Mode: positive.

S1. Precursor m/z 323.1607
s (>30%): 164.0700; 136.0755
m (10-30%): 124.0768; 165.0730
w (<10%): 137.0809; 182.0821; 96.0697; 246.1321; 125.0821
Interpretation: Ion formula C16H23N2O5+; adduct and structure open. Retention time: 3.1 min.
Peak formulas, by exact mass: m/z 136.0755 C8H10NO+; m/z 164.0700 C9H10NO2+; m/z 246.1321 C11H20NO5+ (C5H3N lost)

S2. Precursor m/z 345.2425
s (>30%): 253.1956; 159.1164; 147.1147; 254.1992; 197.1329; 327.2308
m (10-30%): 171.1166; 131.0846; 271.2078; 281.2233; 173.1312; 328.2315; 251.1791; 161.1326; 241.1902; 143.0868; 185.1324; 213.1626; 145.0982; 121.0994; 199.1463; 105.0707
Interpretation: Ion formula C22H33O3+; adduct and structure open. Retention time: 4.4 min.
Ranked candidates: Dinorhyocholic acid, CC(C(=O)O)C1CCC2C3C(O)C(O)C4CC(O)CCC4(C)C3CCC12C as [M+H-2H2O]+: 17%; CC1C(=O)OC2CC3C4CCC5CC6OC6CC5(C)C4CCC3(C)C21 as [M+H]+: 9%; CC1C(=O)OC2CC3C4CCC5CC(O)C(O)CC5(C)C4CCC3(C)C21 as [M+H-H2O]+: 7%; CC(C(=O)O)C1CCC2C3CC(=O)C45CC4CCC5(C)C3CCC12C as [M+H]+: 4%; CC1C(=O)OC2CC3C4CCC5CC(=O)CCC5(C)C4CCC3(C)C21 as [M+H]+: 4%; something else: 59%
Peak formulas, by exact mass: m/z 131.0846 C10H11+; m/z 159.1164 C12H15+; m/z 161.1326 C12H17+; m/z 171.1166 C13H15+; m/z 173.1312 C13H17+; m/z 185.1324 C14H17+; m/z 197.1329 C15H17+; m/z 213.1626 C16H21+; m/z 251.1791 C19H23+ (C3H10O3 lost); m/z 253.1956 C19H25+ (C3H8O3 lost); m/z 327.2308 C22H31O2+ (H2O lost)

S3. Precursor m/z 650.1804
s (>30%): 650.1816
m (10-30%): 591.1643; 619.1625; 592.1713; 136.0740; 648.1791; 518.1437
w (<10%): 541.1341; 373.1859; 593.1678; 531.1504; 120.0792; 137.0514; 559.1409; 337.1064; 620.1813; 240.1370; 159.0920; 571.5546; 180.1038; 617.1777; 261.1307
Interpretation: Not annotated. Retention time: 4.4 min.

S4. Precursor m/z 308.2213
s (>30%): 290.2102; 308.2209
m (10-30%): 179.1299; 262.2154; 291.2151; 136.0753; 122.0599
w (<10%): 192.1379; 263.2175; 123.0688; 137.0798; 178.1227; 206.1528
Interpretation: Ion C18H30NO3+, likely [M+H]+ of C18H29NO3; structure open. Retention time: 4.2 min.
Peak formulas, by exact mass: m/z 122.0599 C7H8NO+; m/z 136.0753 C8H10NO+; m/z 179.1299 C11H17NO+•; m/z 192.1379 C12H18NO+; m/z 262.2154 C17H28NO+ (CH2O2 lost); m/z 290.2102 C18H28NO2+ (H2O lost); m/z 308.2209 precursor

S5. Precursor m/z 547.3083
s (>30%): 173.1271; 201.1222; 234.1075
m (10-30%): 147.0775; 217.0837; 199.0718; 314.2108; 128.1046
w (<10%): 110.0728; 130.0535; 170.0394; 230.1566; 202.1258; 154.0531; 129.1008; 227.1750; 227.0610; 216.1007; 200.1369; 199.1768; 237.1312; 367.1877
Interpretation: Ion C23H43N6O9+, likely [M+H]+ of C23H42N6O9; structure open. Retention time: 2.7 min.
Peak formulas, by exact mass: m/z 201.1222 C9H17N2O3+; m/z 216.1007 C13H14NO2+; m/z 217.0837 C9H9N6O+; m/z 227.1750 C12H23N2O2+; m/z 234.1075 C8H16N3O5+; m/z 314.2108 C20H28NO2+

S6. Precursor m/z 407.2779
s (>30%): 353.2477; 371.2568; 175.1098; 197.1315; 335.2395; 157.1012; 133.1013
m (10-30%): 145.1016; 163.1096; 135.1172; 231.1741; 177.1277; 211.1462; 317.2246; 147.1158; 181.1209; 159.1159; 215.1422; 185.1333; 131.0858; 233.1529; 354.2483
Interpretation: Ion C24H39O5+, likely [M+H]+ of C24H38O5; structure open. Class: Steroids and steroid derivatives. Retention time: 3.9 min.
Ranked candidates for C24H38O5 [M+H]+: CC(CCC(=O)O)C1CCC2C3C(=O)C(O)C4CC(O)CCC4(C)C3CCC12C: 9%; 3beta,7alpha,12alpha-Trihydroxychol-5-en-24-oic Acid, CC(CCC(=O)O)C1CCC2C3C(O)C=C4CC(O)CCC4(C)C3CC(O)C12C: 8%; something else: 83%
Peak formulas, by exact mass: m/z 131.0858 C10H11+; m/z 133.1013 C10H13+; m/z 135.1172 C10H15+; m/z 145.1016 C11H13+; m/z 147.1158 C11H15+; m/z 157.1012 C12H13+; m/z 159.1159 C12H15+; m/z 177.1277 C12H17O+; m/z 197.1315 C15H17+; m/z 215.1422 C15H19O+; m/z 231.1741 C16H23O+; m/z 233.1529 C15H21O2+; m/z 317.2246 C24H29+ (H10O5 lost); m/z 353.2477 C24H33O2+ (3 H2O lost); m/z 371.2568 C24H35O3+ (2 H2O lost)

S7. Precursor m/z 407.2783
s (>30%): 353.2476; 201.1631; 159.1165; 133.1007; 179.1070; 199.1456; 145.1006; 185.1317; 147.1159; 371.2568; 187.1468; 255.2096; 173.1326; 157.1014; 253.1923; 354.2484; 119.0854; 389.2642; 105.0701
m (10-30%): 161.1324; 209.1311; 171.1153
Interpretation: Ion C24H39O5+, likely [M+H]+ of C24H38O5; structure open. Class: Steroids and steroid derivatives. Retention time: 4.3 min.
Peak formulas, by exact mass: m/z 105.0701 C8H9+; m/z 119.0854 C9H11+; m/z 133.1007 C10H13+; m/z 145.1006 C11H13+; m/z 147.1159 C11H15+; m/z 157.1014 C12H13+; m/z 159.1165 C12H15+; m/z 161.1324 C12H17+; m/z 173.1326 C13H17+; m/z 179.1070 C11H15O2+; m/z 185.1317 C14H17+; m/z 187.1468 C14H19+; m/z 201.1631 C15H21+; m/z 255.2096 C19H27+; m/z 353.2476 C24H33O2+ (3 H2O lost); m/z 371.2568 C24H35O3+ (2 H2O lost)

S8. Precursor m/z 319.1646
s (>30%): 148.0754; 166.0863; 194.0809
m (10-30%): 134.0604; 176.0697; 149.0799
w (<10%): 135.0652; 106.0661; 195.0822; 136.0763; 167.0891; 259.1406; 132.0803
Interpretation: Ion C17H23N2O4+, likely [M+H]+ of C17H22N2O4; structure open. Retention time: 3.8 min.
Peak formulas, by exact mass: m/z 134.0604 C8H8NO+; m/z 136.0763 C8H10NO+; m/z 148.0754 C9H10NO+; m/z 166.0863 C9H12NO2+; m/z 176.0697 C10H10NO2+; m/z 194.0809 C10H12NO3+

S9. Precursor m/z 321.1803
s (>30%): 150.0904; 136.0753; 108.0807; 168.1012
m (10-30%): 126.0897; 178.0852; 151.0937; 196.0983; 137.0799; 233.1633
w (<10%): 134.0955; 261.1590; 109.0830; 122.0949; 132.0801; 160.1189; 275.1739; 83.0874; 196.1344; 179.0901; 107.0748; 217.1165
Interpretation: Ion C17H25N2O4+, likely [M+H]+ of C17H24N2O4; structure open. Retention time: 4.0 min.
Peak formulas, by exact mass: m/z 108.0807 C7H10N+; m/z 132.0801 C9H10N+; m/z 134.0955 C9H12N+; m/z 136.0753 C8H10NO+; m/z 150.0904 C9H12NO+; m/z 168.1012 C9H14NO2+; m/z 178.0852 C10H12NO2+; m/z 233.1633 C14H21N2O+ (C3H4O3 lost); m/z 261.1590 C15H21N2O2+ (C2H4O2 lost)

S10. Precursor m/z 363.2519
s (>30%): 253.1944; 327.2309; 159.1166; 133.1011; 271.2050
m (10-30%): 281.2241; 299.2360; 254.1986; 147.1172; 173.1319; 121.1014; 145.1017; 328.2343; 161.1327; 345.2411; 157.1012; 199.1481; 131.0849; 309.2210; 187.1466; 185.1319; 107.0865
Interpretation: Ion C22H35O4+, likely [M+H]+ of C22H34O4; structure open. Class: Steroids and steroid derivatives. Retention time: 4.4 min.
Ranked candidates: Dinorhyocholic acid, CC(C(=O)O)C1CCC2C3C(O)C(O)C4CC(O)CCC4(C)C3CCC12C as [M+H-H2O]+: 12%; CC1C(=O)OC2CC3C4CCC5CC(O)C(O)CC5(C)C4CCC3(C)C21 as [M+H]+: 9%; CC(C(=O)O)C1CCC2C3CCC4CC(O)CCC4(C)C3C(=O)CC12C as [M+H]+: 8%; Dinoravicholic acid, CC(C(=O)O)C1C(O)CC2C3C(O)CC4CC(O)CCC4(C)C3CCC21C as [M+H-H2O]+: 7%; something else: 64%
Peak formulas, by exact mass: m/z 121.1014 C9H13+; m/z 131.0849 C10H11+; m/z 133.1011 C10H13+; m/z 145.1017 C11H13+; m/z 147.1172 C11H15+; m/z 157.1012 C12H13+; m/z 159.1166 C12H15+; m/z 161.1327 C12H17+; m/z 173.1319 C13H17+; m/z 185.1319 C14H17+; m/z 199.1481 C15H19+; m/z 253.1944 C19H25+; m/z 271.2050 C19H27O+ (C3H8O3 lost); m/z 299.2360 C21H31O+ (CH2O2 + H2O lost); m/z 309.2210 C22H29O+ (3 H2O lost); m/z 327.2309 C22H31O2+ (2 H2O lost); m/z 345.2411 C22H33O3+ (H2O lost)

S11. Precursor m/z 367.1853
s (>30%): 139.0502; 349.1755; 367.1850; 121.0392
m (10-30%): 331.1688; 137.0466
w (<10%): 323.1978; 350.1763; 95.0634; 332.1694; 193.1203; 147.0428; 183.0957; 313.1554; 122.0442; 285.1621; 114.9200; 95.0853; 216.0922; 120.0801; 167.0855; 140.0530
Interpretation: Formula C18H26N2O6 ([M+H]+), rings plus double bonds: 7. No structure assigned. Retention time: 3.3 min.
Peak formulas, by exact mass: m/z 121.0392 C6H5N2O+; m/z 137.0466 C7H7NO2+•; m/z 139.0502 C6H7N2O2+; m/z 147.0428 C9H7O2+; m/z 349.1755 C18H25N2O5+ (H2O lost); m/z 367.1850 precursor

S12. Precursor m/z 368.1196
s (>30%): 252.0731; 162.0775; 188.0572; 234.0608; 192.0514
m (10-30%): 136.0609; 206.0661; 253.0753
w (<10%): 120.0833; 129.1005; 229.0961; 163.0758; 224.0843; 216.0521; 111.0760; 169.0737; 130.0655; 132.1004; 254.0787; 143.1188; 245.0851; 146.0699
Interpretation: Ion C14H18N5O7+, likely [M+H]+ of C14H17N5O7; structure open. Class: Purine nucleosides. Retention time: 0.8 min.
Ranked candidates for C14H17N5O7 [M+H]+: O=C(O)CC(Nc1ncnc2c1ncn2C1CC(O)C(CO)O1)C(=O)O (in silico): 22%; something else: 78%
Peak formulas, by exact mass: m/z 130.0655 C9H8N+; m/z 162.0775 C7H8N5+; m/z 163.0758 C10H11O2+; m/z 188.0572 C8H6N5O+; m/z 192.0514 C7H6N5O2+; m/z 216.0521 C9H6N5O2+; m/z 229.0961 C13H13N2O2+; m/z 252.0731 C9H10N5O4+

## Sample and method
Organism: Mus musculus
Acquired on: impact
Sample metadata: method: C18 RP-UHPLC, Bruker Maxis Impact, positive ESI; extract: methanol-water (1:1); material: caecum tissue; health: healthy
Project: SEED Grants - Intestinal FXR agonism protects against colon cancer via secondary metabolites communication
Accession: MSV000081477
